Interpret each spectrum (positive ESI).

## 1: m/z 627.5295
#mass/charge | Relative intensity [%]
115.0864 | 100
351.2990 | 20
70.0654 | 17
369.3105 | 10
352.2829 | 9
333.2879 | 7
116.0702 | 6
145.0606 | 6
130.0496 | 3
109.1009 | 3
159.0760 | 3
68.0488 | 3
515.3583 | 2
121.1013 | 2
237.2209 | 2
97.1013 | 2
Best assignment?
Ion C36H71N2O6+, likely [M+H]+ of C36H70N2O6; structure open. Likely class: Carboxylic acids and derivatives. Elutes at 1587 s.
Assigned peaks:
369.3105: C21H41N2O3+
352.2829: C21H38NO3+
351.2990: C21H39N2O2+
145.0606: C5H9N2O3+
116.0702: C5H10NO2+
115.0864: C5H11N2O+
70.0654: C4H8N+

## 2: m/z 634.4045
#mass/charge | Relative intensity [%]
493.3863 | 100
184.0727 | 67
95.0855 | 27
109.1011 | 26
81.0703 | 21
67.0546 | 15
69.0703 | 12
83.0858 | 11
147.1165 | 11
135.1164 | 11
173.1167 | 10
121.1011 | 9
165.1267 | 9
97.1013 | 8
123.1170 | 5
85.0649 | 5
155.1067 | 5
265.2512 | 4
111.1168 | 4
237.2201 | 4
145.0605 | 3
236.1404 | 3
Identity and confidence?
Composition C32H61NO9P+; not identified further. Likely class: Glycerophospholipids. Elutes at 1583 s.
Assigned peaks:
493.3863: C30H53O5+
184.0727: C5H15NO4P+
173.1167: C9H17O3+
165.1267: C11H17O+
155.1067: C9H15O2+
147.1165: C11H15+
135.1164: C10H15+
123.1170: C9H15+
121.1011: C9H13+
109.1011: C8H13+
97.1013: C7H13+
95.0855: C7H11+
85.0649: C5H9O+
83.0858: C6H11+
81.0703: C6H9+
69.0703: C5H9+
67.0546: C5H7+

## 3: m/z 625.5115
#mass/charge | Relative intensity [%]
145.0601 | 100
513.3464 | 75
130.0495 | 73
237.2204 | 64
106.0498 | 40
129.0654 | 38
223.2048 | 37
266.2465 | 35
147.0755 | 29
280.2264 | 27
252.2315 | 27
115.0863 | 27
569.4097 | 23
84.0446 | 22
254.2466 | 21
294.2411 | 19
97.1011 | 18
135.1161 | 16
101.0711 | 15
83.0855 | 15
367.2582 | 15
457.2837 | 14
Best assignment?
Ion C36H69N2O6+, likely [M+H]+ of C36H68N2O6; structure open. Likely class: Carboxylic acids and derivatives. Elutes at 1588 s.
Assigned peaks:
367.2582: C20H35N2O4+
280.2264: C17H30NO2+
254.2466: C16H32NO+
252.2315: C16H30NO+
237.2204: C16H29O+
223.2048: C15H27O+
147.0755: C5H11N2O3+
145.0601: C5H9N2O3+
135.1161: C10H15+
130.0495: C5H8NO3+
129.0654: C5H9N2O2+
115.0863: C5H11N2O+
106.0498: C3H8NO3+
101.0711: C4H9N2O+
97.1011: C7H13+
84.0446: C4H6NO+
83.0855: C6H11+

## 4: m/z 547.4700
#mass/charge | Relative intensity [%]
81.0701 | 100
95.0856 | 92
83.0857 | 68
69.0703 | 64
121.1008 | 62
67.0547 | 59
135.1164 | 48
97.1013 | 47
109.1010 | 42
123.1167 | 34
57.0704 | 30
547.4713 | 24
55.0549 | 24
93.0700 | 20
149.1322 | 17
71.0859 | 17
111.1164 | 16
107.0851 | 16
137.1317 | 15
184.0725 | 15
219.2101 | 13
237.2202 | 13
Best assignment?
Composition C35H63O4+; not identified further. Likely class: Glycerolipids. Elutes at 1579 s.
Assigned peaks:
547.4713: precursor
237.2202: C16H29O+
219.2101: C16H27+
184.0725: C9H12O4+•
149.1322: C11H17+
137.1317: C10H17+
135.1164: C10H15+
123.1167: C9H15+
121.1008: C9H13+
111.1164: C8H15+
109.1010: C8H13+
107.0851: C8H11+
97.1013: C7H13+
95.0856: C7H11+
93.0700: C7H9+
83.0857: C6H11+
81.0701: C6H9+
71.0859: C5H11+
69.0703: C5H9+
67.0547: C5H7+
57.0704: C4H9+
55.0549: C4H7+

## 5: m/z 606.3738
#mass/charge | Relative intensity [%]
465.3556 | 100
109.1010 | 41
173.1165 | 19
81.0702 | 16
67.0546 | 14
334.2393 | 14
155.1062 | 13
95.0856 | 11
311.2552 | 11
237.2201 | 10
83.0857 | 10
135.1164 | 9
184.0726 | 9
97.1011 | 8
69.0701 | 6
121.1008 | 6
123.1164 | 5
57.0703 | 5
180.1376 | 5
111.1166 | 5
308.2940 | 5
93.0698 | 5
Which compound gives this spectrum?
Composition C30H57NO9P+; not identified further. Likely class: Glycerophospholipids. Elutes at 1586 s.
Assigned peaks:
465.3556: C28H49O5+
308.2940: C20H38NO+
237.2201: C16H29O+
184.0726: C5H15NO4P+
180.1376: C11H18NO+
173.1165: C9H17O3+
155.1062: C9H15O2+
135.1164: C10H15+
123.1164: C9H15+
121.1008: C9H13+
111.1166: C8H15+
109.1010: C8H13+
97.1011: C7H13+
95.0856: C7H11+
93.0698: C7H9+
83.0857: C6H11+
81.0702: C6H9+
69.0701: C5H9+
67.0546: C5H7+
57.0703: C4H9+

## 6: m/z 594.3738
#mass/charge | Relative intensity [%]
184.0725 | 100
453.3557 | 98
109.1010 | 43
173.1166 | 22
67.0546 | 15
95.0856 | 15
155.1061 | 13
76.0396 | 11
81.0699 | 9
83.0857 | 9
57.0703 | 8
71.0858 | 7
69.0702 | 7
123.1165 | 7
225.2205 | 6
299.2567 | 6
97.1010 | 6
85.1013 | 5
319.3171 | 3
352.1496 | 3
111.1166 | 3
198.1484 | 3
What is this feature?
Composition C29H57NO9P+; not identified further. Likely class: Glycerophospholipids. Elutes at 1583 s.
Assigned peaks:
453.3557: C27H49O5+
299.2567: C18H35O3+
225.2205: C15H29O+
184.0725: C5H15NO4P+
173.1166: C9H17O3+
155.1061: C9H15O2+
123.1165: C9H15+
109.1010: C8H13+
97.1010: C7H13+
95.0856: C7H11+
85.1013: C6H13+
83.0857: C6H11+
81.0699: C6H9+
76.0396: C2H6NO2+
71.0858: C5H11+
69.0702: C5H9+
67.0546: C5H7+
57.0703: C4H9+

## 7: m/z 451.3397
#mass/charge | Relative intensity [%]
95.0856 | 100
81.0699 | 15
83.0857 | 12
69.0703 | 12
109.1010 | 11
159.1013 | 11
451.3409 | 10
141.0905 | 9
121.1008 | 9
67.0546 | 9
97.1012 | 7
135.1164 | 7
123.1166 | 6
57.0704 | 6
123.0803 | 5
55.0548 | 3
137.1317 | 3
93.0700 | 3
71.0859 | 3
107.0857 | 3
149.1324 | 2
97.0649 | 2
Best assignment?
Composition C27H47O5+; not identified further. Possibly formed in the source. Elutes at 1585 s.
Assigned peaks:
451.3409: precursor
159.1013: C8H15O3+
141.0905: C8H13O2+
135.1164: C10H15+
123.1166: C9H15+
123.0803: C8H11O+
121.1008: C9H13+
109.1010: C8H13+
97.1012: C7H13+
95.0856: C7H11+
83.0857: C6H11+
81.0699: C6H9+
69.0703: C5H9+
67.0546: C5H7+
57.0704: C4H9+

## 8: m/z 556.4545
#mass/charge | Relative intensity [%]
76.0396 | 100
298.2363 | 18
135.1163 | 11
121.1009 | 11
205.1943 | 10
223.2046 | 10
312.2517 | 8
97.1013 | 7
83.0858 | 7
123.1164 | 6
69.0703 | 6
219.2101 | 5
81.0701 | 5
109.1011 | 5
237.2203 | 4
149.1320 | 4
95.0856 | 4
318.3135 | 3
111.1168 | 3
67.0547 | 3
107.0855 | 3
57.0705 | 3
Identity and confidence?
Ion C32H62NO6+, likely [M+H]+ of C32H61NO6; structure open. Likely class: Carboxylic acids and derivatives. Elutes at 1581 s.
Assigned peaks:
298.2363: C17H32NO3+
237.2203: C16H29O+
223.2046: C15H27O+
219.2101: C16H27+
205.1943: C15H25+
149.1320: C11H17+
135.1163: C10H15+
123.1164: C9H15+
121.1009: C9H13+
109.1011: C8H13+
97.1013: C7H13+
83.0858: C6H11+
81.0701: C6H9+
76.0396: C2H6NO2+
69.0703: C5H9+
Candidates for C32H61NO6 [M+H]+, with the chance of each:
CC(C)CCCCCCCCCC(O)CC(=O)OC(CCCCCCCCCC(C)C)CC(=O)NCC(=O)O (in silico), p=0.14
other, p=0.86

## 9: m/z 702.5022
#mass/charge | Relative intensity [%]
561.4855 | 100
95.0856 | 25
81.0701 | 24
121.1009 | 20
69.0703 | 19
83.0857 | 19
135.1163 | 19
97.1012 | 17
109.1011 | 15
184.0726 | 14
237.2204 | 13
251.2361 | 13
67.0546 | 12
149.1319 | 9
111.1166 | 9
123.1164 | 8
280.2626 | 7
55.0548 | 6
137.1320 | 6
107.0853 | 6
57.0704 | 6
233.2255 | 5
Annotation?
Composition C38H73NO8P+; not identified further. Likely class: Glycerophospholipids. Elutes at 1579 s.
Assigned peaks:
561.4855: C36H65O4+
280.2626: C18H34NO+
251.2361: C17H31O+
237.2204: C16H29O+
233.2255: C17H29+
184.0726: C5H15NO4P+
149.1319: C11H17+
137.1320: C10H17+
135.1163: C10H15+
123.1164: C9H15+
121.1009: C9H13+
111.1166: C8H15+
109.1011: C8H13+
107.0853: C8H11+
97.1012: C7H13+
95.0856: C7H11+
83.0857: C6H11+
81.0701: C6H9+
69.0703: C5H9+
67.0546: C5H7+
57.0704: C4H9+
55.0548: C4H7+

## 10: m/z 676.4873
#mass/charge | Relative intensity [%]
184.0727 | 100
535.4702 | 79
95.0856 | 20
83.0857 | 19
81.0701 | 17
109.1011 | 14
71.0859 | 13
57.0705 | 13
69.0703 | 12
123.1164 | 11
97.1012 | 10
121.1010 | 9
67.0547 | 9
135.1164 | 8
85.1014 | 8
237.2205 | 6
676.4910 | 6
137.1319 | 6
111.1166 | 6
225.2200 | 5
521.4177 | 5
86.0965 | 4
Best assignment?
Composition C36H71NO8P+; not identified further. Likely class: Glycerophospholipids. Elutes at 1582 s.
Assigned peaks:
676.4910: precursor
535.4702: C34H63O4+
521.4177: C32H57O5+
237.2205: C16H29O+
184.0727: C5H15NO4P+
137.1319: C10H17+
135.1164: C10H15+
123.1164: C9H15+
121.1010: C9H13+
111.1166: C8H15+
109.1011: C8H13+
97.1012: C7H13+
95.0856: C7H11+
86.0965: C5H12N+
85.1014: C6H13+
83.0857: C6H11+
81.0701: C6H9+
71.0859: C5H11+
69.0703: C5H9+
67.0547: C5H7+
57.0705: C4H9+

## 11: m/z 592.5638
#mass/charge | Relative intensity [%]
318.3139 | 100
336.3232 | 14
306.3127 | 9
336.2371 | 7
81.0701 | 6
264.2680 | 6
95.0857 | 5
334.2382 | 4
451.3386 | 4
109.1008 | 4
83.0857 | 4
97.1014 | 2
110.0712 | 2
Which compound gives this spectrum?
Ion C38H74NO3+, likely [M+H]+ of C38H73NO3; structure open. Elutes at 1585 s.
Assigned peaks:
318.3139: C22H40N+
264.2680: C18H34N+
95.0857: C7H11+
81.0701: C6H9+

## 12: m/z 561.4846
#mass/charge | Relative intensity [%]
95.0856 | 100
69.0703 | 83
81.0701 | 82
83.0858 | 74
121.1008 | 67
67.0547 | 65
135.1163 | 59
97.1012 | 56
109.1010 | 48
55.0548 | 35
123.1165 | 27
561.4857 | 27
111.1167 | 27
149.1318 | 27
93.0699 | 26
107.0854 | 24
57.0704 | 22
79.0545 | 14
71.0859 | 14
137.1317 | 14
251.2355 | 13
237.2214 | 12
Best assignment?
Composition C36H65O4+; not identified further. Possibly an in-source product of scan 9. Elutes at 1581 s.
Assigned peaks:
561.4857: precursor
237.2214: C16H29O+
149.1318: C11H17+
137.1317: C10H17+
135.1163: C10H15+
123.1165: C9H15+
121.1008: C9H13+
111.1167: C8H15+
109.1010: C8H13+
107.0854: C8H11+
97.1012: C7H13+
95.0856: C7H11+
93.0699: C7H9+
83.0858: C6H11+
81.0701: C6H9+
79.0545: C6H7+
71.0859: C5H11+
69.0703: C5H9+
67.0547: C5H7+
57.0704: C4H9+
55.0548: C4H7+

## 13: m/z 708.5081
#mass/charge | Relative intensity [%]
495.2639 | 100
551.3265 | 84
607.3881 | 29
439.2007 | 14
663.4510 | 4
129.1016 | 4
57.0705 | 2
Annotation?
Unassigned. Elutes at 1583 s.

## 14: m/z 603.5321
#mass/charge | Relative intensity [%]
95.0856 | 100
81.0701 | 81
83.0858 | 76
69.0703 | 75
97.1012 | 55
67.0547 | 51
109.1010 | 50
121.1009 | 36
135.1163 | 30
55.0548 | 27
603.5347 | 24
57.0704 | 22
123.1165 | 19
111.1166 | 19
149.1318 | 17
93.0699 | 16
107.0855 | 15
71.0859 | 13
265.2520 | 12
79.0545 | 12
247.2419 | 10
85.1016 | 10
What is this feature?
Ion C39H71O4+, likely [M+H-H2O]+ of C39H72O5; structure open. Likely class: Glycerolipids. Elutes at 1580 s.
Assigned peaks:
603.5347: precursor
265.2520: C18H33O+
247.2419: C18H31+
149.1318: C11H17+
135.1163: C10H15+
123.1165: C9H15+
121.1009: C9H13+
111.1166: C8H15+
109.1010: C8H13+
107.0855: C8H11+
97.1012: C7H13+
95.0856: C7H11+
93.0699: C7H9+
85.1016: C6H13+
83.0858: C6H11+
81.0701: C6H9+
79.0545: C6H7+
71.0859: C5H11+
69.0703: C5H9+
67.0547: C5H7+
57.0704: C4H9+
55.0548: C4H7+

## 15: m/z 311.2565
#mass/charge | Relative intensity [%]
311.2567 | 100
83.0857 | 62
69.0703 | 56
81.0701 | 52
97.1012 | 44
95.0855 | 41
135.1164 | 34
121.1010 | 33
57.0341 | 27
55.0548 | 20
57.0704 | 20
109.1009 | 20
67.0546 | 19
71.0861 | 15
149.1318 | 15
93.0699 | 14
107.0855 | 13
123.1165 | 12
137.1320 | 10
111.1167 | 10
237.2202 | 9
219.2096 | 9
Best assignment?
Composition C19H35O3+; not identified further. Likely class: Glycerolipids. Elutes at 1580 s.
Assigned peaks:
311.2567: precursor
237.2202: C16H29O+ (loss of C3H6O2)
219.2096: C16H27+ (loss of C3H8O3)
149.1318: C11H17+
137.1320: C10H17+
135.1164: C10H15+
123.1165: C9H15+
121.1010: C9H13+
111.1167: C8H15+
109.1009: C8H13+
107.0855: C8H11+
97.1012: C7H13+
95.0855: C7H11+
93.0699: C7H9+
83.0857: C6H11+
81.0701: C6H9+
71.0861: C5H11+
69.0703: C5H9+
67.0546: C5H7+
57.0704: C4H9+
57.0341: C3H5O+
55.0548: C4H7+

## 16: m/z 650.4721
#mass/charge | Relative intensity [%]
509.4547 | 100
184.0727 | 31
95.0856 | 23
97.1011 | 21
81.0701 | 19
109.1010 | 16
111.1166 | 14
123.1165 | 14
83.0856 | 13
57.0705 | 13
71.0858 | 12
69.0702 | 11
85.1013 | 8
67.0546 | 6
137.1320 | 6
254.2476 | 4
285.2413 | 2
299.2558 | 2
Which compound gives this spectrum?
Composition C34H69NO8P+; not identified further. Likely class: Glycerophospholipids. Elutes at 1589 s.
Assigned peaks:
509.4547: C32H61O4+
254.2476: C16H32NO+
184.0727: C5H15NO4P+
137.1320: C10H17+
123.1165: C9H15+
111.1166: C8H15+
109.1010: C8H13+
97.1011: C7H13+
95.0856: C7H11+
85.1013: C6H13+
83.0856: C6H11+
81.0701: C6H9+
71.0858: C5H11+
69.0702: C5H9+
67.0546: C5H7+
57.0705: C4H9+

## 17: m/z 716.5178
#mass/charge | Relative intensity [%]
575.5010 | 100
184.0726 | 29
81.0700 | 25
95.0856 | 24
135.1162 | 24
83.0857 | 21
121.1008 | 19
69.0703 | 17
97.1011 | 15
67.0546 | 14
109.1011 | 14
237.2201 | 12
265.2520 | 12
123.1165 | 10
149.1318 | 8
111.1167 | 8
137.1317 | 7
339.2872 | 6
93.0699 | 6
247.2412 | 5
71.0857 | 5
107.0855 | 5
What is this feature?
Composition C39H75NO8P+; not identified further. Likely class: Glycerophospholipids. Elutes at 1589 s.
Assigned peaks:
575.5010: C37H67O4+
265.2520: C18H33O+
247.2412: C18H31+
237.2201: C16H29O+
184.0726: C5H15NO4P+
149.1318: C11H17+
137.1317: C10H17+
135.1162: C10H15+
123.1165: C9H15+
121.1008: C9H13+
111.1167: C8H15+
109.1011: C8H13+
107.0855: C8H11+
97.1011: C7H13+
95.0856: C7H11+
93.0699: C7H9+
83.0857: C6H11+
81.0700: C6H9+
71.0857: C5H11+
69.0703: C5H9+
67.0546: C5H7+

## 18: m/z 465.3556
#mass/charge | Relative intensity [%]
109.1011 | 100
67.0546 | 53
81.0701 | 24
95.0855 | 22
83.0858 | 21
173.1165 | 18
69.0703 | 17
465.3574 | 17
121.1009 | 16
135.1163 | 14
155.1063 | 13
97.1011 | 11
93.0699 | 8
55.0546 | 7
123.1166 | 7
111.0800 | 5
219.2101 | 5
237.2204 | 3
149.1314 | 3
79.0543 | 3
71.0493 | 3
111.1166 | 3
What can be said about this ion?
Ion formula probably C28H49O5+. Possibly formed in the source. Elutes at 1581 s.
Assigned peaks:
465.3574: precursor
219.2101: C16H27+
173.1165: C9H17O3+
155.1063: C9H15O2+
135.1163: C10H15+
123.1166: C9H15+
121.1009: C9H13+
111.0800: C7H11O+
109.1011: C8H13+
97.1011: C7H13+
95.0855: C7H11+
93.0699: C7H9+
83.0858: C6H11+
81.0701: C6H9+
69.0703: C5H9+
67.0546: C5H7+
55.0546: C4H7+

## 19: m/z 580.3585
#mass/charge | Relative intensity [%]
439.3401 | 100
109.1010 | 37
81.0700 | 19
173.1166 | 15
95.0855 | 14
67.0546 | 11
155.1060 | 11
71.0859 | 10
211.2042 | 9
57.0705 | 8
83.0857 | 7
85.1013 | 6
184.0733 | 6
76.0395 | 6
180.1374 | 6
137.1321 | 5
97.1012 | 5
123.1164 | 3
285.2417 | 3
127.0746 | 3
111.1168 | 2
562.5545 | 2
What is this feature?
Composition C28H55NO9P+; not identified further. Likely class: Glycerophospholipids. Elutes at 1581 s.
Assigned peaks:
439.3401: C26H47O5+
184.0733: C5H15NO4P+
180.1374: C11H18NO+
173.1166: C9H17O3+
155.1060: C9H15O2+
137.1321: C10H17+
109.1010: C8H13+
97.1012: C7H13+
95.0855: C7H11+
85.1013: C6H13+
83.0857: C6H11+
81.0700: C6H9+
76.0395: C2H6NO2+
71.0859: C5H11+
67.0546: C5H7+
57.0705: C4H9+

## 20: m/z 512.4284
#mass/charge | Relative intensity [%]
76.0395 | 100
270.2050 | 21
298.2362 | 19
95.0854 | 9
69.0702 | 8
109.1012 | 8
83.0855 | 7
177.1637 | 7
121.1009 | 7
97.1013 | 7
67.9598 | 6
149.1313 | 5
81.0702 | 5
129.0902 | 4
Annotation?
Composition C30H58NO5+; not identified further. Likely class: Carboxylic acids and derivatives. Elutes at 1588 s.
Assigned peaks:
298.2362: C17H32NO3+
270.2050: C15H28NO3+
177.1637: C13H21+
129.0902: C7H13O2+
121.1009: C9H13+
109.1012: C8H13+
97.1013: C7H13+
95.0854: C7H11+
83.0855: C6H11+
81.0702: C6H9+
76.0395: C2H6NO2+
69.0702: C5H9+

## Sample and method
Species: Polaribacter dokdonensis
Acquired on: Q Exactive Plus
Preparation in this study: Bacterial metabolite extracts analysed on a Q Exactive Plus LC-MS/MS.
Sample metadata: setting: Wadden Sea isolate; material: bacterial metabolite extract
Study: microbeMASST submission MPI Bremen
